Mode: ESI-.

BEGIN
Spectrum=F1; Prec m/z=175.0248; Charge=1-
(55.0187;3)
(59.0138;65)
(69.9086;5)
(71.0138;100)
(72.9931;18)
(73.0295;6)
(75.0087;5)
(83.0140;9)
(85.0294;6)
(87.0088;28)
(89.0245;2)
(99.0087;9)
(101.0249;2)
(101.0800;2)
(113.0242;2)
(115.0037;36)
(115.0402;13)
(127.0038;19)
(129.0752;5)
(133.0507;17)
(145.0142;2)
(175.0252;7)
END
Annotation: Tentative: Ascorbic acid (C6H8O6, [M-H]-), O=C1OC(C(O)CO)C(O)=C1O, or a close isomer. Alternative with the same formula: OCC(O)c1oc(O)c(O)c1O. Class: Organoheterocyclic compounds / Dihydrofurans. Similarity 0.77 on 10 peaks. Energy setting: 27.5.
Annotated peaks: 59.0138: C2H3O2-; 71.0138: C3H3O2-; 72.9931: C2HO3-; 73.0295: C3H5O2-; 83.0140: C4H3O2- (C2H4O4 lost); 85.0294: C4H5O2- (C2H2O4 lost); 87.0088: C3H3O3- (C3H4O3 lost); 99.0087: C4H3O3- (C2H4O3 lost); 113.0242: C5H5O3- (CH2O3 lost); 115.0037: C4H3O4- (C2H4O2 lost); 127.0038: C5H3O4- (CH4O2 lost); 175.0252: precursor

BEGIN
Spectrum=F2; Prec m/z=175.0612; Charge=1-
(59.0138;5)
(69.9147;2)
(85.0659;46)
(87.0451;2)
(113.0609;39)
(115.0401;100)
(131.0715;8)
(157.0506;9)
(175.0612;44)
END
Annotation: C7H12O5, seen as [M-H]-. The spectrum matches 2-Isopropylmalic acid, CC(C)C(O)(CC(=O)O)C(=O)O (MSI level 2). Class: Fatty Acyls. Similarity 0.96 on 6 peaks. Energy setting: 27.5.
Annotated peaks: 59.0138: C2H3O2- acetate or sugar cross-ring ion; 85.0659: C5H9O- (C2H2O4 lost); 87.0451: C4H7O2- (C3H4O3 lost); 113.0609: C6H9O2- (CH2O3 lost); 115.0401: C5H7O3- (piece *C(O)(C(=O)O)C(C)C); 131.0715: C6H11O3- (CO2 lost); 157.0506: C7H9O4- (H2O lost); 175.0612: precursor

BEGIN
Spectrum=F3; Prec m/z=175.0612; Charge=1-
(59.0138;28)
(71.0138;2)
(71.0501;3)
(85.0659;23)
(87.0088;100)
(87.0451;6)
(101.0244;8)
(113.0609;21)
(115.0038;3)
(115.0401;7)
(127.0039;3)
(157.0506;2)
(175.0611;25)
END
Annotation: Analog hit: Citramalic acid | CC(O)(CC(=O)O)C(=O)O | [M-H]- | delta +28.0313 | +C2H4. So [M-H]- of C7H12O5. The formula is firmer than the structure. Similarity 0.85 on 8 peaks. Energy setting: 27.5.
Annotated peaks: 59.0138: C2H3O2-; 71.0501: C4H7O-; 85.0659: C5H9O- (C2H2O4 lost); 87.0088: C3H3O3- (C4H8O2 lost); 87.0451: C4H7O2- (C3H4O3 lost); 113.0609: C6H9O2- (CH2O3 lost); 115.0401: C5H7O3- (C2H4O2 lost); 157.0506: C7H9O4- (H2O lost); 175.0611: precursor

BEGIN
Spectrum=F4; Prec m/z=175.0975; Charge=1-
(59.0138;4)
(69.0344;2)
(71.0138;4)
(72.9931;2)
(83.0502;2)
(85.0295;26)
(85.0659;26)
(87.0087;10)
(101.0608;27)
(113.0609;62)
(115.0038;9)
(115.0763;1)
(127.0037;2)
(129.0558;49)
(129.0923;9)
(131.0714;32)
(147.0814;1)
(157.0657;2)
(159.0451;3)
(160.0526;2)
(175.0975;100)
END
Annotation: Composition C8H15O4-; not identified further. Energy setting: 27.5.
Annotated peaks: 59.0138: C2H3O2-; 71.0138: C3H3O2-; 85.0295: C4H5O2- (C4H10O2 lost); 85.0659: C5H9O- (C3H6O3 lost); 87.0087: C3H3O3- (C5H12O lost); 101.0608: C5H9O2- (C3H6O2 lost); 113.0609: C6H9O2- (C2H6O2 lost); 129.0558: C6H9O3- (C2H6O lost); 129.0923: C7H13O2- (CH2O2 lost); 131.0714: C6H11O3- (C2H4O lost); 175.0975: precursor

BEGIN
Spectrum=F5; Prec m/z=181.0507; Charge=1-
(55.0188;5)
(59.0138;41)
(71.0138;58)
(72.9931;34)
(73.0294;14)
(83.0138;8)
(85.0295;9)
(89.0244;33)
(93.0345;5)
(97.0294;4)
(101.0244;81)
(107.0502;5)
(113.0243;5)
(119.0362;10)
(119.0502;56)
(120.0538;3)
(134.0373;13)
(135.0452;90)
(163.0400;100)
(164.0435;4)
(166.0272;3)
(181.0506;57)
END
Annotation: Composition C9H9O4-; not identified further. Energy setting: 27.5.
Annotated peaks: 55.0188: C3H3O-; 59.0138: C2H3O2-; 71.0138: C3H3O2-; 72.9931: C2HO3-; 73.0294: C3H5O2-; 83.0138: C4H3O2- (C5H6O2 lost); 85.0295: C4H5O2- (C5H4O2 lost); 89.0244: C3H5O3- (C6H4O lost); 93.0345: C6H5O- (C3H4O3 lost); 101.0244: C4H5O3- (C5H4O lost); 107.0502: C7H7O- (C2H2O3 lost); 113.0243: C5H5O3- (C4H4O lost); 119.0502: C8H7O- (CH2O3 lost); 134.0373: C8H6O2-•; 135.0452: C8H7O2- (CH2O2 lost); 163.0400: C9H7O3- (H2O lost); 181.0506: precursor

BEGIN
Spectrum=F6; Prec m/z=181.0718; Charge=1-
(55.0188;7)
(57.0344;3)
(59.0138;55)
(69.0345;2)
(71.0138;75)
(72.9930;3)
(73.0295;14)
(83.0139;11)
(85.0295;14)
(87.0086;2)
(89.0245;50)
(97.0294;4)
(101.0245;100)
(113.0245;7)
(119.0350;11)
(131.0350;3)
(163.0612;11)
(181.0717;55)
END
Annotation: C6H14O6, [M-H]-: Mannitol or an isomer (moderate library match). OCC(O)C(O)C(O)C(O)CO. Class: Organic oxygen compounds / Organooxygen compounds. Energy setting: 27.5.
Annotated peaks: 55.0188: C3H3O-; 57.0344: C3H5O-; 59.0138: C2H3O2-; 69.0345: C4H5O-; 71.0138: C3H3O2-; 73.0295: C3H5O2-; 83.0139: C4H3O2- (C2H10O4 lost); 85.0295: C4H5O2- (C2H8O4 lost); 87.0086: C3H3O3- (C3H10O3 lost); 89.0245: C3H5O3- (C3H8O3 lost); 97.0294: C5H5O2- (CH8O4 lost); 101.0245: C4H5O3- (C2H8O3 lost); 113.0245: C5H5O3- (CH8O3 lost); 119.0350: C4H7O4- (C2H6O2 lost); 131.0350: C5H7O4- (CH6O2 lost); 163.0612: C6H11O5- (H2O lost); 181.0717: precursor

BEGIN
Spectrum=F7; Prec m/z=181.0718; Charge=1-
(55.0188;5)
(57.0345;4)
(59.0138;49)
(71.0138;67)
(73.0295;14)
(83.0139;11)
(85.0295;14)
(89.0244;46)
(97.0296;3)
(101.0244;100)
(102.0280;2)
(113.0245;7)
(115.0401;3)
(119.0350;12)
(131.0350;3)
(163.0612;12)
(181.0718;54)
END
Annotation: Level 3: C6H14O6 | [M-H]- | Mannitol or isomer | OCC(O)C(O)C(O)C(O)CO. Class: Organic oxygen compounds > Organooxygen compounds. Energy setting: 27.5.
Annotated peaks: 55.0188: C3H3O-; 57.0345: C3H5O-; 59.0138: C2H3O2-; 71.0138: C3H3O2-; 73.0295: C3H5O2-; 83.0139: C4H3O2- (C2H10O4 lost); 85.0295: C4H5O2- (C2H8O4 lost); 89.0244: C3H5O3- (C3H8O3 lost); 97.0296: C5H5O2- (CH8O4 lost); 101.0244: C4H5O3- (C2H8O3 lost); 113.0245: C5H5O3- (CH8O3 lost); 115.0401: C5H7O3- (CH6O3 lost); 119.0350: C4H7O4- (C2H6O2 lost); 131.0350: C5H7O4- (CH6O2 lost); 163.0612: C6H11O5- (H2O lost); 181.0718: precursor

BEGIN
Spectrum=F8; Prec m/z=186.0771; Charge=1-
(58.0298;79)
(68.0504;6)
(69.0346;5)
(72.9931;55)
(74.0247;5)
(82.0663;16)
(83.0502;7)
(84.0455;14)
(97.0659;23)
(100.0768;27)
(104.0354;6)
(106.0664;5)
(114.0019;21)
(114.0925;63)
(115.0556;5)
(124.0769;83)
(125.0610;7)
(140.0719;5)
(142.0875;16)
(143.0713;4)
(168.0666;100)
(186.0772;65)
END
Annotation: Likely formula C8H13NO4 ([M-H]-, ion C8H12NO4-). Energy setting: 27.5.
Annotated peaks: 58.0298: C2H4NO-; 68.0504: C4H6N-; 69.0346: C4H5O-; 72.9931: C2HO3-; 74.0247: C2H4NO2-; 82.0663: C5H8N-; 83.0502: C5H7O-; 84.0455: C4H6NO-; 97.0659: C6H9O- (C2H3NO3 lost); 100.0768: C5H10NO- (C3H2O3 lost); 104.0354: C3H6NO3- (C5H6O lost); 106.0664: C7H8N- (CH4O4 lost); 114.0925: C6H12NO- (C2O3 lost); 124.0769: C7H10NO- (CH2O3 lost); 125.0610: C7H9O2- (CH3NO2 lost); 140.0719: C7H10NO2- (CH2O2 lost); 142.0875: C7H12NO2- (CO2 lost); 143.0713: C7H11O3- (HNCO lost); 168.0666: C8H10NO3- (H2O lost); 186.0772: precursor
Structure candidates for C8H13NO4 [M-H]-, most likely first: 6-acetamido-2-oxohexanoic acid, CC(=O)NCCCCC(=O)C(=O)O: 0.33; 2-amino-6,7-dioxooctanoic acid, CC(=O)C(=O)CCCC(N)C(=O)O: 0.13; other: 0.54

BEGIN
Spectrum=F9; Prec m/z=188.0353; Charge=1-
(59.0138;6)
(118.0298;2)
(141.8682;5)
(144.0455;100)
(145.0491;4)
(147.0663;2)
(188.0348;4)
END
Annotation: Likely formula C10H7NO3 ([M-H]-, ion C10H6NO3-). Energy setting: 27.5.
Annotated peaks: 144.0455: C9H6NO- (CO2 lost); 188.0348: precursor
Structure candidates for C10H7NO3 [M-H]-, most likely first: Kynurenic acid, O=C(O)c1cc(=O)c2ccccc2[nH]1: 0.13; 4-oxo-1H-quinoline-5-carboxylic acid, O=C(O)c1cccc2[nH]ccc(=O)c12: 0.06; 4-oxo-1H-quinoline-3-carboxylic acid, O=C(O)c1cnc2ccccc2c1O: 0.06; O=C(O)c1ccc(O)c2ncccc12: 0.05; other: 0.70

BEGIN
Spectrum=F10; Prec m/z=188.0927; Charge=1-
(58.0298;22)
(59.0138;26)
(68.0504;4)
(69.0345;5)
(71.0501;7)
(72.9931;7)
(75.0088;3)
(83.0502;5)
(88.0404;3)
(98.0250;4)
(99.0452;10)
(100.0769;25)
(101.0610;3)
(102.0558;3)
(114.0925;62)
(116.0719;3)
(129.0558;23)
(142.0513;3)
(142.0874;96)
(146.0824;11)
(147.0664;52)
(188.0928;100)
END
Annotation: Formula only (level 4): ion C8H14NO4-; adduct uncertain. Energy setting: 27.5.
Annotated peaks: 58.0298: C2H4NO-; 59.0138: C2H3O2-; 68.0504: C4H6N-; 69.0345: C4H5O-; 71.0501: C4H7O-; 72.9931: C2HO3-; 83.0502: C5H7O-; 99.0452: C5H7O2- (C3H7NO2 lost); 100.0769: C5H10NO- (C3H4O3 lost); 114.0925: C6H12NO- (C2H2O3 lost); 129.0558: C6H9O3- (C2H5NO lost); 142.0874: C7H12NO2- (CH2O2 lost); 146.0824: C6H12NO3- (C2H2O lost); 147.0664: C6H11O4- (C2H3N lost); 188.0928: precursor

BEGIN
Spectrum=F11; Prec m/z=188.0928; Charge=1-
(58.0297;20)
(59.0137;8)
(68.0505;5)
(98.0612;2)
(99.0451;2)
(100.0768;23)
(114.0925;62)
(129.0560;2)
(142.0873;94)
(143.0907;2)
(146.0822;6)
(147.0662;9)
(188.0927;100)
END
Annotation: Composition C8H14NO4-; not identified further. Energy setting: 27.5.
Annotated peaks: 58.0297: C2H4NO-; 59.0137: C2H3O2-; 68.0505: C4H6N-; 100.0768: C5H10NO- (C3H4O3 lost); 114.0925: C6H12NO- (C2H2O3 lost); 142.0873: C7H12NO2- (CH2O2 lost); 146.0822: C6H12NO3- (C2H2O lost); 147.0662: C6H11O4- (C2H3N lost); 188.0927: precursor

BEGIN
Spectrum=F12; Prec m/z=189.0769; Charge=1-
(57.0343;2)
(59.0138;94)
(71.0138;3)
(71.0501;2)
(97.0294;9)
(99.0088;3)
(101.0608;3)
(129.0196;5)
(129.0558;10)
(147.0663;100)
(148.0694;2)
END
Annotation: Likely formula C8H14O5 ([M-H]-, ion C8H13O5-). Energy setting: 27.5.
Annotated peaks: 59.0138: C2H3O2-; 97.0294: C5H5O2- (C3H8O3 lost); 129.0196: C5H5O4- (C3H8O lost); 129.0558: C6H9O3- (C2H4O2 lost); 147.0663: C6H11O4- (C2H2O lost)

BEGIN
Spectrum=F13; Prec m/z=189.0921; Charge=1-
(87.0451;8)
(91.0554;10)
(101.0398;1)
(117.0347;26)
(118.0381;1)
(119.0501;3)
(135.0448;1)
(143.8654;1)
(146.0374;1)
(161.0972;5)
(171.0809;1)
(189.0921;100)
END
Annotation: Likely formula C12H14O2 ([M-H]-, ion C12H13O2-). Likely class: Benzene and substituted derivatives. Energy setting: 27.5.
Annotated peaks: 87.0451: C4H7O2-; 91.0554: C7H7- (C5H6O2 lost); 101.0398: C8H5- (C4H8O2 lost); 117.0347: C8H5O- (C4H8O lost); 119.0501: C8H7O- (C4H6O lost); 161.0972: C11H13O- (CO lost); 189.0921: precursor
Structure candidates for C12H14O2 [M-H]-, most likely first: CC(C)C(=O)C(O)=Cc1ccccc1 (in silico): 0.12; CCCC(=O)C(O)=Cc1ccccc1 (in silico): 0.03; other: 0.85

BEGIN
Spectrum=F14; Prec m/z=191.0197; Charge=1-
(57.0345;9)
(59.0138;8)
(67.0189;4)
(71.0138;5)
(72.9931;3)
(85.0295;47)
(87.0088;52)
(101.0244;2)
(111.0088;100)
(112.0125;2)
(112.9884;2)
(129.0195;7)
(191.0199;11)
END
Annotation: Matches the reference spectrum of Citric acid. Formula C6H8O7, ion [M-H]-, structure O=C(O)CC(O)(CC(=O)O)C(=O)O. Class: Organic acids and derivatives / Carboxylic acids and derivatives. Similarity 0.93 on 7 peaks. Energy setting: 27.5.
Annotated peaks: 57.0345: C3H5O-; 59.0138: C2H3O2- acetate or sugar cross-ring ion; 67.0189: C4H3O-; 85.0295: C4H5O2-; 87.0088: C3H3O3-; 111.0088: C5H3O3- (CH4O4 lost); 129.0195: C5H5O4- (CH2O3 lost); 191.0199: precursor

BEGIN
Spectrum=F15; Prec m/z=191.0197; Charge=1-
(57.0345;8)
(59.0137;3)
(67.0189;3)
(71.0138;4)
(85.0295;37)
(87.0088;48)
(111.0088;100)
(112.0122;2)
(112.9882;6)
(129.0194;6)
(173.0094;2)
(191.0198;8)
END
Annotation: C6H8O7, seen as [M-H]-. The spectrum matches Citric acid, O=C(O)CC(O)(CC(=O)O)C(=O)O (MSI level 2). Compound class: Carboxylic acids and derivatives. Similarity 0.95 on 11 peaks. Energy setting: 27.5.
Annotated peaks: 57.0345: C3H5O-; 67.0189: C4H3O-; 85.0295: C4H5O2-; 87.0088: C3H3O3-; 111.0088: C5H3O3- (CH4O4 lost); 129.0194: C5H5O4- (CH2O3 lost); 173.0094: C6H5O6- (H2O lost); 191.0198: precursor

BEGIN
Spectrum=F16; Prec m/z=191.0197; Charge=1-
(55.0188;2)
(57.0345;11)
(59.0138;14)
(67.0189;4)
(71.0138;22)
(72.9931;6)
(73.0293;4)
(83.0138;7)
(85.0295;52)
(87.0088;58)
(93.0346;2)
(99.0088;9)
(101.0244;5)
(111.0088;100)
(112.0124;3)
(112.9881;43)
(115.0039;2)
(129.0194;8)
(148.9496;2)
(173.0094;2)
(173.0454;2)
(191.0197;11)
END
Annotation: Likely formula C6H8O7 ([M-H]-, ion C6H7O7-). Energy setting: 27.5.
Annotated peaks: 57.0345: C3H5O-; 59.0138: C2H3O2-; 67.0189: C4H3O-; 71.0138: C3H3O2-; 72.9931: C2HO3-; 73.0293: C3H5O2-; 83.0138: C4H3O2-; 85.0295: C4H5O2-; 87.0088: C3H3O3-; 99.0088: C4H3O3- (C2H4O4 lost); 101.0244: C4H5O3- (C2H2O4 lost); 111.0088: C5H3O3- (CH4O4 lost); 112.9881: C4HO4- (C2H6O3 lost); 129.0194: C5H5O4- (CH2O3 lost); 191.0197: precursor
Structure candidates for C6H8O7 [M-H]-, most likely first: Citric acid, O=C(O)CC(O)(CC(=O)O)C(=O)O: 0.21; galactaro-1,5-lactone, O=C1OC(C(=O)O)C(O)C(O)C1O: 0.21; Glucaro-1,4-lactone, O=C1OC(C(O)C(=O)O)C(O)C1O: 0.18; 2,3,4,5-tetrahydroxy-6-oxohex-2-enoic acid, O=CC(O)C(O)C(O)=C(O)C(=O)O: 0.07; other: 0.33

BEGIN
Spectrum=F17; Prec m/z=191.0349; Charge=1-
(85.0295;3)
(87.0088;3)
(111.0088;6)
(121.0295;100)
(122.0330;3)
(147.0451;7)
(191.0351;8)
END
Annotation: Likely formula C10H8O4 ([M-H]-, ion C10H7O4-). Energy setting: 27.5.
Annotated peaks: 111.0088: C5H3O3- (C5H4O lost); 121.0295: C7H5O2- (C3H2O2 lost); 147.0451: C9H7O2- (CO2 lost); 191.0351: precursor

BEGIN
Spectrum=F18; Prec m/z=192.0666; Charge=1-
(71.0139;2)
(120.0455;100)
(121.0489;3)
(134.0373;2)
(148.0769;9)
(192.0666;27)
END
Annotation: Likely formula C10H11NO3 ([M-H]-, ion C10H10NO3-). Energy setting: 27.5.
Annotated peaks: 120.0455: C7H6NO- (C3H4O2 lost); 148.0769: C9H10NO- (CO2 lost); 192.0666: precursor
Structure candidates for C10H11NO3 [M-H]-, most likely first: Betamipron, O=C(O)CCNC(=O)c1ccccc1: 0.22; N-Benzoyl-DL-alanine, CC(NC(=O)c1ccccc1)C(=O)O: 0.04; other: 0.74

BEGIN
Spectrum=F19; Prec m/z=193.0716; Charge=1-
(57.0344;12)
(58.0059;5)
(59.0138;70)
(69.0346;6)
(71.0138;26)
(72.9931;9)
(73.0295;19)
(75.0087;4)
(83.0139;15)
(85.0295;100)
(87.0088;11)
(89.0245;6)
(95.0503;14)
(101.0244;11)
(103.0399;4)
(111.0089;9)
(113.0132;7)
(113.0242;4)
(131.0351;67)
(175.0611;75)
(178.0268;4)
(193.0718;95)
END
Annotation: Likely formula C7H14O6 ([M-H]-, ion C7H13O6-). Energy setting: 27.5.
Annotated peaks: 57.0344: C3H5O-; 59.0138: C2H3O2-; 69.0346: C4H5O-; 71.0138: C3H3O2-; 72.9931: C2HO3-; 73.0295: C3H5O2-; 75.0087: C2H3O3-; 83.0139: C4H3O2-; 85.0295: C4H5O2-; 87.0088: C3H3O3-; 89.0245: C3H5O3-; 95.0503: C6H7O- (CH6O5 lost); 101.0244: C4H5O3- (C3H8O3 lost); 103.0399: C4H7O3- (C3H6O3 lost); 111.0089: C5H3O3- (C2H10O3 lost); 131.0351: C5H7O4- (C2H6O2 lost); 175.0611: C7H11O5- (H2O lost); 193.0718: precursor
Structure candidates for C7H14O6 [M-H]-, most likely first: Quebrachitol, COC1C(O)C(O)C(O)C(O)C1O: 0.15; Methyl beta-galactoside, COC1OC(CO)C(O)C(O)C1O: 0.08; 2,5,6,7-tetrahydroxyheptanoic acid, O=C(O)C(O)CCC(O)C(O)CO: 0.07; 2,4,5,6-tetrahydroxyheptanoic acid, CC(O)C(O)C(O)CC(O)C(=O)O: 0.05; Mytilitol, CC1(O)C(O)C(O)C(O)C(O)C1O: 0.04; other: 0.61

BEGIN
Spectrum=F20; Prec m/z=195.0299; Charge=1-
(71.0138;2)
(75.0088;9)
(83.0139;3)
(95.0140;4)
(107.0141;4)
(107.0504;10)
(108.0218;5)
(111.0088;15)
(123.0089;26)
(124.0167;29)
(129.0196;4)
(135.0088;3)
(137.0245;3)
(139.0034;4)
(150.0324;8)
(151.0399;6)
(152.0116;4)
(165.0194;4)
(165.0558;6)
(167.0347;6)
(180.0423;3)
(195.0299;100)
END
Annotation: Likely formula C9H8O5 ([M-H]-, ion C9H7O5-). Energy setting: 27.5.
Annotated peaks: 71.0138: C3H3O2-; 75.0088: C2H3O3-; 83.0139: C4H3O2-; 95.0140: C5H3O2-; 107.0504: C7H7O- (C2O4 lost); 108.0218: C6H4O2-•; 111.0088: C5H3O3- (C4H4O2 lost); 124.0167: C6H4O3-•; 129.0196: C5H5O4- (C4H2O lost); 137.0245: C7H5O3- (C2H2O2 lost); 150.0324: C8H6O3-•; 151.0399: C8H7O3- (CO2 lost); 152.0116: C7H4O4-•; 165.0194: C8H5O4- (CH2O lost); 167.0347: C8H7O4- (CO lost); 195.0299: precursor

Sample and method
Organism listed for the study: Euonymus alatus
Mass spectrometer: Q Exactive
Study: Reference metabolome of Euonymus alatus, several tissues, redundant spectra removed
